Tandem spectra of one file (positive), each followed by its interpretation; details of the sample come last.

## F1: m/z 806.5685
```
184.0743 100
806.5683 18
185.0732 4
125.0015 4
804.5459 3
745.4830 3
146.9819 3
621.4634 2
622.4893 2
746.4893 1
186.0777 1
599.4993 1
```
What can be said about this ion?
Ion C46H81NO8P+, likely [M+H]+ of C46H80NO8P; structure open. Likely class: Glycerophospholipids. Estimated probability 0.94. Retention 483 s.
Annotated peaks: 184.0743 C5H15NO4P+; 806.5683 C46H81NO8P+ precursor

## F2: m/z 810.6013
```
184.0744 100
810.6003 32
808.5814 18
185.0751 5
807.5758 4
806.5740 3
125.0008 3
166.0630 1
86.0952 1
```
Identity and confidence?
phosphatidylcholine; PC 38:4; C46H84NO8P; [M+H]+. Retention 515 s.
Annotated peaks: 184.0744 C5H15NO4P+; 810.6003 C46H85NO8P+ precursor

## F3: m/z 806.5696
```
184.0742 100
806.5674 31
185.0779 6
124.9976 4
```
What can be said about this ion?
Ion C46H81NO8P+, likely [M+H]+ of C46H80NO8P; structure open. Likely class: Glycerophospholipids. Estimated probability 0.94. Retention 417 s.
Annotated peaks: 184.0742 C5H15NO4P+; 806.5674 C46H81NO8P+ precursor

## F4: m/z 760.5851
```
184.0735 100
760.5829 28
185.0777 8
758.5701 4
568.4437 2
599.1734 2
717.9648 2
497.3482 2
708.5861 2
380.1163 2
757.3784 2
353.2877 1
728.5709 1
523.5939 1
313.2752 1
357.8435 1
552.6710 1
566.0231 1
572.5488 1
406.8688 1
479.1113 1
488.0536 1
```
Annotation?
phosphatidylcholine; PC 34:1; C42H82NO8P; [M+H]+. Retention 445 s.
Annotated peaks: 184.0735 C5H15NO4P+; 760.5829 C42H83NO8P+ precursor

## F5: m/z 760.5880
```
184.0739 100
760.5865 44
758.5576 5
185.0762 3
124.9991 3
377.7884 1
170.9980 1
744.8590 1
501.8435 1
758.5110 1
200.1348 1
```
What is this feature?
PC 34:1, C42H82NO8P, [M+H]+; phosphatidylcholine by its class-specific fragments. Sum composition; the individual chains are not resolved. Retention 512 s.
Annotated peaks: 184.0739 C5H15NO4P+; 760.5865 C42H83NO8P+ precursor

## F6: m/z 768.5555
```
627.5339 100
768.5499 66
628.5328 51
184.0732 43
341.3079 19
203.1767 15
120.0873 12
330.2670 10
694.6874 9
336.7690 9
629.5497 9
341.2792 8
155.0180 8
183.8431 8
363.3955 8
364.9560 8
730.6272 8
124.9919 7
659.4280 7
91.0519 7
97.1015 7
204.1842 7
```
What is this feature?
Composition C43H79NO8P+; not identified further. Likely class: Glycerophospholipids. Estimated probability 0.99. Retention 488 s.
Annotated peaks: 97.1015 C7H13+; 184.0732 C5H15NO4P+; 330.2670 C18H36NO4+; 341.3079 C21H41O3+; 627.5339 C41H71O4+; 628.5328 C40H70NO4+; 629.5497 C41H73O4+; 768.5499 C43H79NO8P+ precursor

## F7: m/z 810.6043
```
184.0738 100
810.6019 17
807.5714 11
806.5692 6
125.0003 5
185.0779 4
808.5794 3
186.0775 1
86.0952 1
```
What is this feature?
Level 3: PC 38:4 | C46H84NO8P | [M+H]+. Retention 437 s.
Annotated peaks: 125.0003 C2H6O4P+; 184.0738 C5H15NO4P+; 810.6019 C46H85NO8P+ precursor

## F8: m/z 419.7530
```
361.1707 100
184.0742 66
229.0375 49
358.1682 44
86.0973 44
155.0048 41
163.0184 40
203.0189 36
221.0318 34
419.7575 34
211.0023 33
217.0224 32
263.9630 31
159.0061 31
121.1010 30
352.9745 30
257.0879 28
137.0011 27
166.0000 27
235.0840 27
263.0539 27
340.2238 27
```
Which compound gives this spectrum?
No annotation. Retention 490 s.

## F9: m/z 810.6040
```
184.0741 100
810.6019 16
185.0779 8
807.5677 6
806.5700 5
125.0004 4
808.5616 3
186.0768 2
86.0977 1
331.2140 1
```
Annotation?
Lipid: PC 38:4 (C46H84NO8P, [M+H]+). Retention 443 s.
Annotated peaks: 184.0741 C5H15NO4P+; 810.6019 C46H85NO8P+ precursor

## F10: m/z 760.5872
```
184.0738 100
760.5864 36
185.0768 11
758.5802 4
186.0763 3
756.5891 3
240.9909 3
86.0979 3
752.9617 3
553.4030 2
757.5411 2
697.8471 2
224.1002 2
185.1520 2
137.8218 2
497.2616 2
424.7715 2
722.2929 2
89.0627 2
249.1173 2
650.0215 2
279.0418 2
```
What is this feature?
PC 34:1, C42H82NO8P, [M+H]+; phosphatidylcholine by its class-specific fragments. Sum composition; the individual chains are not resolved. Retention 448 s.
Annotated peaks: 184.0738 C5H15NO4P+; 760.5864 C42H83NO8P+ precursor

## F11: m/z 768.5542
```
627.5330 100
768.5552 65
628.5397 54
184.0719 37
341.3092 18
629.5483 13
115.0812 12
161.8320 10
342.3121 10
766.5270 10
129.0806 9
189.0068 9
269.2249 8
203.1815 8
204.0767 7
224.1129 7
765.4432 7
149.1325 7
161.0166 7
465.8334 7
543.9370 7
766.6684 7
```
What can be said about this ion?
Composition C43H79NO8P+; not identified further. Likely class: Glycerophospholipids. Estimated probability 1.00. Retention 491 s.
Annotated peaks: 149.1325 C11H17+; 203.1815 C15H23+; 269.2249 C20H29+; 627.5330 C41H71O4+; 628.5397 C37H75NO4P+; 768.5552 C43H79NO8P+ precursor

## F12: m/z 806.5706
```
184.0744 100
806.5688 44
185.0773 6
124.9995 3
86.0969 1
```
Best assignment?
Lipid PC 38:6 (C46H80NO8P, [M+H]+); chains and positions are not fixed. Estimated probability 0.95. Retention 415 s.
Annotated peaks: 184.0744 C5H15NO4P+; 806.5688 C46H81NO8P+ precursor

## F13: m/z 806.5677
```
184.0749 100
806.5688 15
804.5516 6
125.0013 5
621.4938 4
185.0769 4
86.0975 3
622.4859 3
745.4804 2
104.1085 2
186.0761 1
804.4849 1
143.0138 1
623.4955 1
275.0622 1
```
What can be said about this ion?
[M+H]+ of PC 38:6, C46H80NO8P (rule-based lipid annotation). Only the total of carbons and double bonds is known. Retention 484 s.
Annotated peaks: 125.0013 C2H6O4P+; 806.5688 C46H81NO8P+ precursor

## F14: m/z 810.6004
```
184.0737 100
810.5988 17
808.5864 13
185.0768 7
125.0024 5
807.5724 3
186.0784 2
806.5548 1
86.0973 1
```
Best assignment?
Lipid: PC 38:4 (C46H84NO8P, [M+H]+). Retention 518 s.
Annotated peaks: 184.0737 C5H15NO4P+; 810.5988 C46H85NO8P+ precursor

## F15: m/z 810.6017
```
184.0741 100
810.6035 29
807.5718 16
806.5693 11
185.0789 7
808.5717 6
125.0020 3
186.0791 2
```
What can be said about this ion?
phosphatidylcholine; PC 38:4; C46H84NO8P; [M+H]+. Retention 435 s.
Annotated peaks: 184.0741 C5H15NO4P+; 810.6035 C46H85NO8P+ precursor

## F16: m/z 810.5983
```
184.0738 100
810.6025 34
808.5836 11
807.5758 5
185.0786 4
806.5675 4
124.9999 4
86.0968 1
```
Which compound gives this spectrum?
PC 38:4, C46H84NO8P, [M+H]+; phosphatidylcholine by its class-specific fragments. Retention 508 s.
Annotated peaks: 184.0738 C5H15NO4P+; 810.6025 C46H85NO8P+ precursor

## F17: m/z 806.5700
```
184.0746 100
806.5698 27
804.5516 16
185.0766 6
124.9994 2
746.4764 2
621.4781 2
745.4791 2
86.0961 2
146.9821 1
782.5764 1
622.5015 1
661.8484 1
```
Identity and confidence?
PC 38:6, C46H80NO8P, [M+H]+; phosphatidylcholine by its class-specific fragments. Retention 482 s.

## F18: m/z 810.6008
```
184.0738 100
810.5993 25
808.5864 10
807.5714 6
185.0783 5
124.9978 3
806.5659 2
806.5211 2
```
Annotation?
PC 38:4, C46H84NO8P, [M+H]+; phosphatidylcholine by its class-specific fragments. Retention 509 s.
Annotated peaks: 184.0738 C5H15NO4P+; 810.5993 C46H85NO8P+ precursor

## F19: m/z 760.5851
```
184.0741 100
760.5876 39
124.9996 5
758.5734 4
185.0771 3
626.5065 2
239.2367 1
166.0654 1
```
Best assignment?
[M+H]+ of PC 34:1, C42H82NO8P (rule-based lipid annotation). Only the total of carbons and double bonds is known. Retention 510 s.
Annotated peaks: 124.9996 C2H6O4P+; 184.0741 C5H15NO4P+; 760.5876 C42H83NO8P+ precursor

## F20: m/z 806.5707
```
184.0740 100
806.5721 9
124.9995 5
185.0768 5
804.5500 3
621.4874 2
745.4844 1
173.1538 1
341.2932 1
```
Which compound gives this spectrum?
[M+H]+ of PC 38:6, C46H80NO8P (rule-based lipid annotation). Retention 525 s.
Annotated peaks: 124.9995 C2H6O4P+; 184.0740 C5H15NO4P+; 806.5721 C46H81NO8P+ precursor

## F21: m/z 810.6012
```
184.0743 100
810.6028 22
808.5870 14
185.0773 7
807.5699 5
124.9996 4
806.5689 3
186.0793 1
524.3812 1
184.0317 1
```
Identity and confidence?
[M+H]+ of PC 38:4, C46H84NO8P (rule-based lipid annotation). Sum composition; the individual chains are not resolved. Retention 516 s.
Annotated peaks: 124.9996 C2H6O4P+; 184.0743 C5H15NO4P+; 810.6028 C46H85NO8P+ precursor

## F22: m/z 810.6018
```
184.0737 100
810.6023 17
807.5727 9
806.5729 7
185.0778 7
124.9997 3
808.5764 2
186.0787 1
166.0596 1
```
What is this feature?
[M+H]+ of PC 38:4, C46H84NO8P (rule-based lipid annotation). Retention 425 s.
Annotated peaks: 184.0737 C5H15NO4P+; 810.6023 C46H85NO8P+ precursor

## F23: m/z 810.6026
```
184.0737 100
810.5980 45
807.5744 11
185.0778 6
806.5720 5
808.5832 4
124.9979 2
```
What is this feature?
Lipid: PC 38:4 (C46H84NO8P, [M+H]+). Retention 475 s.
Annotated peaks: 184.0737 C5H15NO4P+; 810.5980 C46H85NO8P+ precursor

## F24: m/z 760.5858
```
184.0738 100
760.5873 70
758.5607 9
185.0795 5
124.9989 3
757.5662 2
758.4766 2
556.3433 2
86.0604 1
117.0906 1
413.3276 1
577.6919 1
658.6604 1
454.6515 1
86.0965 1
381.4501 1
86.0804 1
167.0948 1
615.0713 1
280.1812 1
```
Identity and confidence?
phosphatidylcholine; PC 34:1; C42H82NO8P; [M+H]+. Retention 480 s.
Annotated peaks: 184.0738 C5H15NO4P+; 760.5873 C42H83NO8P+ precursor

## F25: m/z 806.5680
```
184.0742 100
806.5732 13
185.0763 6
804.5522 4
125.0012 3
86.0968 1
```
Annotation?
Level 3: PC 38:6 | C46H80NO8P | [M+H]+. Retention 515 s.
Annotated peaks: 184.0742 C5H15NO4P+; 806.5732 C46H81NO8P+ precursor

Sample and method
Organism: Mus musculus
Instrument: Bruker impact HD (Q-TOF)
Material: serum
Time: embryonic day 17.5
Dataset: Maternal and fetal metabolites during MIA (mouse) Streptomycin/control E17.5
